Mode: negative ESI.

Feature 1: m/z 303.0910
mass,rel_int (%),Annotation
59.0138,6,C2H3O2-
79.9574,5,
96.9601,100,HO4S-
177.0339,2,
303.0909,46,precursor
-> Likely formula C13H20O6S ([M-H]-, ion C13H19O6S-). Energy setting: 27.5.

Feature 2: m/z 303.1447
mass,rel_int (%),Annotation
59.0138,32,C2H3O2-
71.0138,45,C3H3O2-
96.9601,30,
155.1077,16,C9H15O2-
167.1077,20,C10H15O2-
171.1026,23,C9H15O3-
185.1182,88,C10H17O3-
195.1025,14,C11H15O3-
213.1131,100,C11H17O4- loss of C3H6O3
225.1131,12,C12H17O4- loss of C2H6O3
-> Likely formula C14H24O7 ([M-H]-, ion C14H23O7-). Energy setting: 27.5.

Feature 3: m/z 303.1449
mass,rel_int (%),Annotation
59.0138,30,C2H3O2-
71.0138,45,C3H3O2-
96.9602,59,
101.0245,11,C4H5O3-
155.1079,16,C9H15O2-
167.1077,21,C10H15O2-
171.1027,22,C9H15O3-
185.1183,82,C10H17O3-
195.1025,15,C11H15O3-
213.1132,100,C11H17O4- loss of C3H6O3
-> Likely formula C14H24O7 ([M-H]-, ion C14H23O7-). Energy setting: 27.5.

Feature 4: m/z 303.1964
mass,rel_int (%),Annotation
59.0137,3,C2H3O2-
97.0659,5,C6H9O-
99.0816,4,C6H11O-
123.0816,3,C8H11O-
169.1235,4,C10H17O2-
241.1963,3,C18H25- loss of CH2O3
259.2068,6,C18H27O- loss of CO2
275.2017,10,C18H27O2- loss of CO
285.1861,16,C19H25O2- loss of H2O
303.1965,100,precursor
-> Likely formula C19H28O3 ([M-H]-, ion C19H27O3-). Energy setting: 27.5.

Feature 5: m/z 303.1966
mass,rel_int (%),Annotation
59.0138,5,C2H3O2-
97.0659,20,C6H9O-
99.0816,8,C6H11O-
123.0817,7,C8H11O-
125.0972,8,C8H13O-
241.1964,7,C18H25- loss of CH2O3
259.2064,9,C18H27O- loss of CO2
275.2013,12,C18H27O2- loss of CO
285.1861,23,C19H25O2- loss of H2O
303.1965,100,precursor
-> Likely formula C19H28O3 ([M-H]-, ion C19H27O3-). Energy setting: 27.5.

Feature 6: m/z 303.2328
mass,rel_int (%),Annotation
59.0138,8,C2H3O2-
85.1047,1,
177.0925,1,C11H13O2-
205.1961,3,C15H25- loss of C5H6O2
206.2005,1,
231.2113,1,C17H27- loss of C3H4O2
259.2430,10,C19H31- loss of CO2
260.2480,1,
285.2242,1,
303.2327,100,precursor
-> Ion formula C20H31O2-; adduct and structure open. Likely class: Fatty Acyls. Energy setting: 27.5.

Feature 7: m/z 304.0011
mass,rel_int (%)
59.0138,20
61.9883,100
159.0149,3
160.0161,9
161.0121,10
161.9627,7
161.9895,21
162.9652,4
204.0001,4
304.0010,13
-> No confident match or formula. Energy setting: 27.5.

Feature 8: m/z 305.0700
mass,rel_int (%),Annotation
59.0138,39,C2H3O2-
79.9573,2,
96.9601,100,HO4S-
225.1131,23,C12H17O4- loss of SO3
305.0701,80,precursor
-> Likely formula C12H18O7S ([M-H]-, ion C12H17O7S-). Energy setting: 27.5.
Structure candidates for C12H18O7S [M-H]-, most likely first: Sulfo jasmonate, O=C(O)CC1CCC(=O)C1CC=CCCOS(=O)(=O)O: 0.30 | CC(C=CCC1C(=O)CCC1CC(=O)O)OS(=O)(=O)O: 0.07 | something else: 0.63

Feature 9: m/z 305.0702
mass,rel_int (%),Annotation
59.0138,44,C2H3O2-
71.0138,8,C3H3O2-
73.0295,4,C3H5O2-
85.0296,4,C4H5O2-
96.9601,100,HO4S-
101.0244,6,C4H5O3-
113.0247,3,
161.0464,3,
225.1132,26,C12H17O4- loss of SO3
305.0701,87,precursor
-> Likely formula C12H18O7S ([M-H]-, ion C12H17O7S-). Energy setting: 27.5.
Structure candidates for C12H18O7S [M-H]-, most likely first: Sulfo jasmonate, O=C(O)CC1CCC(=O)C1CC=CCCOS(=O)(=O)O: 0.30 | CC(C=CCC1C(=O)CCC1CC(=O)O)OS(=O)(=O)O: 0.07 | something else: 0.63

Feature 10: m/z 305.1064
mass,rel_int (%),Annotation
79.9574,10,
85.0294,2,
96.9601,100,HO4S-
121.0659,4,
137.0972,16,C9H13O-
167.0020,6,C4H7O5S-
305.1064,61,precursor
-> Likely formula C13H22O6S ([M-H]-, ion C13H21O6S-). Energy setting: 27.5.

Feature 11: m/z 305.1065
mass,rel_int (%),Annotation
96.9601,100,HO4S-
205.1445,2,
305.1065,41,precursor
-> Likely formula C13H22O6S ([M-H]-, ion C13H21O6S-). Energy setting: 27.5.

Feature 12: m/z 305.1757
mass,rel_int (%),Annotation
59.0138,12,C2H3O2-
71.0501,15,C4H7O-
99.0452,100,C5H7O2-
123.0816,23,C8H11O-
125.0608,9,C7H9O2-
149.0971,10,C10H13O-
219.1387,9,C14H19O2- loss of C4H6O2
243.1753,45,C17H23O- loss of CH2O3
287.1653,81,C18H23O3- loss of H2O
305.1758,94,precursor
-> Ion formula C18H25O4-; adduct and structure open. Energy setting: 27.5.

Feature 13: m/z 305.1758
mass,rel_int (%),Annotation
57.0345,12,C3H5O-
59.0138,8,C2H3O2-
83.0502,7,C5H7O-
243.1752,17,C17H23O- loss of CH2O3
247.1340,13,C15H19O3- loss of C3H6O
261.1862,6,C17H25O2- loss of CO2
263.1650,15,C16H23O3- loss of C2H2O
277.1804,11,C17H25O3- loss of CO
287.1653,48,C18H23O3- loss of H2O
305.1757,100,precursor
-> Ion formula C18H25O4-; adduct and structure open. Energy setting: 27.5.

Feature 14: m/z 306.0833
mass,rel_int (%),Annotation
59.0138,8,C2H3O2-
61.9882,8,
72.0090,17,C2H2NO2-
135.0454,3,
147.0452,52,C9H7O2-
164.0715,100,C9H10NO2-
165.0751,4,
172.0100,16,C2H6NO8-
264.0725,3,
306.0833,62,precursor
-> Level 4: C11H17NO9 | [M-H]-. Energy setting: 27.5.

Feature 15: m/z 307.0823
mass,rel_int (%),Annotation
59.0138,19,C2H3O2-
71.0137,8,C3H3O2-
85.0295,15,C4H5O2-
89.0244,7,C3H5O3-
120.9966,8,
133.0295,31,C8H5O2-
135.0452,44,C8H7O2-
161.0244,100,C9H5O3-
179.0348,39,C9H7O4-
307.0826,56,precursor
-> Likely formula C15H16O7 ([M-H]-, ion C15H15O7-). Likely class: Cinnamic acids and derivatives. Energy setting: 27.5.

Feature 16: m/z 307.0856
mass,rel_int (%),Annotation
59.0138,32,C2H3O2-
96.9601,100,HO4S-
227.1289,21,C12H19O4- loss of SO3
307.0855,88,precursor
-> Likely formula C12H20O7S ([M-H]-, ion C12H19O7S-). Energy setting: 27.5.
Structure candidates for C12H20O7S [M-H]-, most likely first: 11-sulfooxy-9,10-dihydrojasmonic acid, CC(CCCC1C(=O)CCC1CC(=O)O)OS(=O)(=O)O: 0.16 | 12-sulfooxy-9,10-dihydrojasmonic acid, O=C(O)CC1CCC(=O)C1CCCCCOS(=O)(=O)O: 0.06 | something else: 0.78

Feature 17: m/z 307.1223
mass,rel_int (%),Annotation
74.9907,7,C2H3OS-
91.0221,2,
149.0093,2,
159.0847,7,C8H15OS-
209.0130,2,
223.0283,49,C7H11O6S- loss of C6H12
224.0286,4,
291.0909,100,C12H19O6S- loss of CH4
292.0922,10,
307.1219,4,precursor
-> Best formula C13H24O6S as [M-H]-; not identified further. Energy setting: 27.5.

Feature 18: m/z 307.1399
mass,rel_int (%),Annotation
59.0138,100,C2H3O2-
71.0138,4,
85.0296,3,
89.0244,4,C3H5O3-
101.0245,3,
120.9965,22,
135.0453,7,C8H7O2-
161.0244,8,C9H5O3-
179.0348,6,
307.1395,15,precursor
-> Likely formula C13H24O8 ([M-H]-, ion C13H23O8-). Likely class: Fatty Acyls. Energy setting: 27.5.

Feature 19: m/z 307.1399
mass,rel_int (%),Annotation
59.0138,56,C2H3O2-
71.0138,24,C3H3O2-
85.0295,7,C4H5O2-
89.0245,19,C3H5O3-
99.0817,20,C6H11O-
101.0245,16,C4H5O3-
113.0245,10,C5H5O3-
119.0349,6,C4H7O4-
145.0871,55,C7H13O3-
307.1400,100,precursor
-> Ion formula C13H23O8-; adduct and structure open. Likely class: Fatty Acyls. Energy setting: 27.5.

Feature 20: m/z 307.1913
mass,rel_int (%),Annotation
71.0503,4,
109.0658,12,C7H9O-
111.0452,5,C6H7O2-
127.0766,3,
167.1073,3,
195.1389,3,
245.1902,7,
289.1808,100,C18H25O3- loss of H2O
290.1845,7,
307.1913,12,precursor
-> Ion formula C18H27O4-; adduct and structure open. Energy setting: 27.5.

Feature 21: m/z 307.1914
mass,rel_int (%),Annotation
97.0658,3,C6H9O-
110.0376,1,
121.0659,3,C8H9O-
175.1129,2,C12H15O-
193.1221,2,
209.1184,8,C12H17O3- loss of C6H10O
237.1132,37,C13H17O4- loss of C5H10
238.1155,2,
289.1816,5,C18H25O3- loss of H2O
307.1913,100,precursor
-> Ion formula C18H27O4-; adduct and structure open. Likely class: Fatty Acyls. Energy setting: 27.5.

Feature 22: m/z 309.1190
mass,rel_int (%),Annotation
59.0138,100,C2H3O2-
71.0138,41,C3H3O2-
85.0294,9,C4H5O2-
89.0244,45,C3H5O3-
101.0244,25,C4H5O3-
113.0245,18,C5H5O3-
119.0350,21,C4H7O4-
130.0874,5,
147.0664,4,C6H11O4-
309.1190,93,precursor
-> Ion formula C12H21O9-; adduct and structure open. Energy setting: 27.5.

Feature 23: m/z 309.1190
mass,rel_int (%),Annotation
59.0138,100,C2H3O2-
71.0138,40,C3H3O2-
85.0295,8,C4H5O2-
89.0244,46,C3H5O3-
95.0139,3,
101.0244,27,C4H5O3-
113.0244,16,C5H5O3-
119.0350,22,C4H7O4-
143.0347,3,
309.1191,88,precursor
-> Ion formula C12H21O9-; adduct and structure open. Energy setting: 27.5.

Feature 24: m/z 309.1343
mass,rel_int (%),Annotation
59.0138,100,C2H3O2-
161.1334,6,C12H17-
205.1231,36,C13H17O2-
206.1270,2,
249.1138,3,
291.1969,2,
-> Likely formula C16H22O6 ([M-H]-, ion C16H21O6-). Energy setting: 27.5.

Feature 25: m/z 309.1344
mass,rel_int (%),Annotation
59.0138,100,C2H3O2-
161.1334,8,C12H17-
205.1235,27,C13H17O2-
206.1271,2,
249.1144,3,
-> Likely formula C16H22O6 ([M-H]-, ion C16H21O6-). Energy setting: 27.5.

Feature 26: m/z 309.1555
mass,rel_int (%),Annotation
59.0138,100,C2H3O2-
249.1342,4,C11H21O6- loss of C2H4O2
-> Ion formula C13H25O8-; adduct and structure open. Energy setting: 27.5.

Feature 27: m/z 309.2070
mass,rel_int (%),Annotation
69.0344,9,C4H5O-
97.0295,73,C5H5O2-
137.0973,14,C9H13O-
171.1027,26,C9H15O3-
183.1390,6,C11H19O2-
195.1386,8,C12H19O2-
221.1183,6,C13H17O3- loss of C5H12O
251.1647,12,C15H23O3- loss of C3H6O
291.1966,41,C18H27O3- loss of H2O
309.2071,100,precursor
-> Ion formula C18H29O4-; adduct and structure open. Energy setting: 27.5.

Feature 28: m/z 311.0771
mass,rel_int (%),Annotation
59.0138,5,C2H3O2-
75.0087,41,C2H3O3-
89.0244,15,C3H5O3-
119.0503,21,C8H7O-
129.0192,7,C5H5O4-
135.0453,13,C8H7O2-
149.0455,53,C5H9O5-
163.0400,18,C9H7O3-
165.0404,100,C5H9O6-
179.0348,11,C9H7O4-
-> Likely formula C14H16O8 ([M-H]-, ion C14H15O8-). Likely class: Cinnamic acids and derivatives. Energy setting: 27.5.

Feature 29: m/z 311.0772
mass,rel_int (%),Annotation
59.0138,6,C2H3O2-
75.0088,5,C2H3O3-
88.0405,6,
119.0502,57,C8H7O-
134.0376,10,C8H6O2-•
149.0455,8,C5H9O5-
163.0400,100,C9H7O3-
165.0403,8,C5H9O6-
193.0505,10,C10H9O4-
311.0777,7,precursor
-> Likely formula C14H16O8 ([M-H]-, ion C14H15O8-). Energy setting: 27.5.

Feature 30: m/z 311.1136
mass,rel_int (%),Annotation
59.0138,100,C2H3O2-
71.0138,3,
101.0246,2,
134.0375,20,C8H6O2-•
149.0611,2,
193.0506,16,C10H9O4-
223.0619,2,
-> Likely formula C15H20O7 ([M-H]-, ion C15H19O7-). Energy setting: 27.5.
Structure candidates for C15H20O7 [M-H]-, most likely first: CC(=O)OCC1OC(OCc2ccccc2)C(O)C(O)C1O: 0.19 | something else: 0.81

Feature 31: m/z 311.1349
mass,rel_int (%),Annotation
59.0138,100,C2H3O2-
61.9883,4,
71.0138,8,C3H3O2-
89.0245,4,
101.0244,9,C4H5O3-
126.9893,5,CH3O7-
142.0000,4,
161.0456,8,C6H9O5-
169.9946,8,
251.1136,22,C10H19O7- loss of C2H4O2
-> Ion formula C12H23O9-; adduct and structure open. Energy setting: 27.5.

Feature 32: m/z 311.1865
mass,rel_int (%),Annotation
157.0869,4,
223.2065,3,
249.1861,5,C16H25O2- loss of CH2O3
267.1964,100,C16H27O3- loss of CO2
268.1998,8,
275.1652,7,C17H23O3- loss of 2 H2O
293.1761,36,C17H25O4- loss of H2O
293.2106,3,
294.1792,3,
311.1861,41,precursor
-> Likely formula C17H28O5 ([M-H]-, ion C17H27O5-). Energy setting: 27.5.
Structure candidates for C17H28O5 [M-H]-, most likely first: 11-(2-hydroxy-3,4-dimethyl-5-oxofuran-2-yl)undecanoic acid, CC1=C(C)C(O)(CCCCCCCCCCC(=O)O)OC1=O: 0.35 | something else: 0.65

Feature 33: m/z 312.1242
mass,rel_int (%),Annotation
134.0377,5,
135.0453,21,C8H7O2-
147.0450,6,C9H7O2- from *C=Cc1ccc(O)c(OC)c1
148.0530,84,C9H8O2-•
149.0563,4,
176.0353,6,C9H6NO3-
178.0509,43,C9H8NO3-
190.0510,22,C10H8NO3- from *NC(=O)C=Cc1ccc(O)c(OC)c1
297.1007,14,C17H15NO4-•
312.1239,100,precursor
-> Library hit: feruloyltyramine; C18H19NO4; [M-H]-; COc1cc(C=CC(=O)NCCc2ccc(O)cc2)ccc1O. Regioisomers cannot be ruled out by MS2. (Phenols). Energy setting: 27.5.

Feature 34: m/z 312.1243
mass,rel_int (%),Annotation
88.0404,17,C3H6NO2-
107.0503,10,C7H7O-
147.0451,4,C9H7O2-
223.1086,8,
254.0819,10,C15H12NO3- loss of C3H6O
282.0770,33,C16H12NO4- loss of C2H6
296.0922,6,
297.1006,100,C17H15NO4-•
298.1039,7,
312.1238,47,precursor
-> Likely formula C18H19NO4 ([M-H]-, ion C18H18NO4-). Energy setting: 27.5.

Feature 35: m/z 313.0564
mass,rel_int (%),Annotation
59.0139,5,C2H3O2-
71.0138,26,C3H3O2-
85.0295,12,C4H5O2-
88.0405,7,
115.0038,10,C4H3O4-
121.0295,51,C7H5O2-
138.0321,4,
153.0557,36,C8H9O3-
182.0220,5,
197.0455,100,C9H9O5-
-> Likely formula C13H14O9 ([M-H]-, ion C13H13O9-). Energy setting: 27.5.
Structure candidates for C13H14O9 [M-H]-, most likely first: COc1cc(C(=O)OC(CC(=O)O)C(=O)O)cc(OC)c1O (in silico): 0.22 | something else: 0.78

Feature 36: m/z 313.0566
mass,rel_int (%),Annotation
57.0344,13,C3H5O-
59.0138,18,C2H3O2-
71.0139,8,C3H3O2-
85.0295,100,C4H5O2-
89.0244,7,C3H5O3-
101.0245,6,C4H5O3-
129.0194,9,C5H5O4-
147.0300,13,C5H7O5-
191.0197,19,C6H7O7-
253.0928,15,
-> Likely formula C13H14O9 ([M-H]-, ion C13H13O9-). Likely class: Organooxygen compounds. Energy setting: 27.5.
Structure candidates for C13H14O9 [M-H]-, most likely first: 2-benzoyloxy-3,4,5-trihydroxyhexanedioic acid, O=C(OC(C(=O)O)C(O)C(O)C(O)C(=O)O)c1ccccc1: 0.46 | something else: 0.54

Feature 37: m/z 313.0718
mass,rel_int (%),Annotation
121.0295,100,C7H5O2-
122.0328,3,
181.0659,5,C13H9O-
225.0558,6,C14H9O3- loss of C3H4O3
313.0717,19,precursor
-> Ion formula C17H13O6-; adduct and structure open. Energy setting: 27.5.

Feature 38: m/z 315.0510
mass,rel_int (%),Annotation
225.0552,3,
253.0508,8,C15H9O4- loss of CH2O3
269.0455,11,C15H9O5- loss of CH2O2
271.0252,2,
297.0402,100,C16H9O6- loss of H2O
298.0435,8,
315.0509,43,precursor
-> Ion formula C16H11O7-; adduct and structure open. Likely class: Anthracenes. Energy setting: 27.5.

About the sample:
Source given for the study: Rostellularia procumbens
Mass spectrometer: Q Exactive
Title: Reference metabolome of Rostellularia procumbens, several tissues, redundant spectra removed
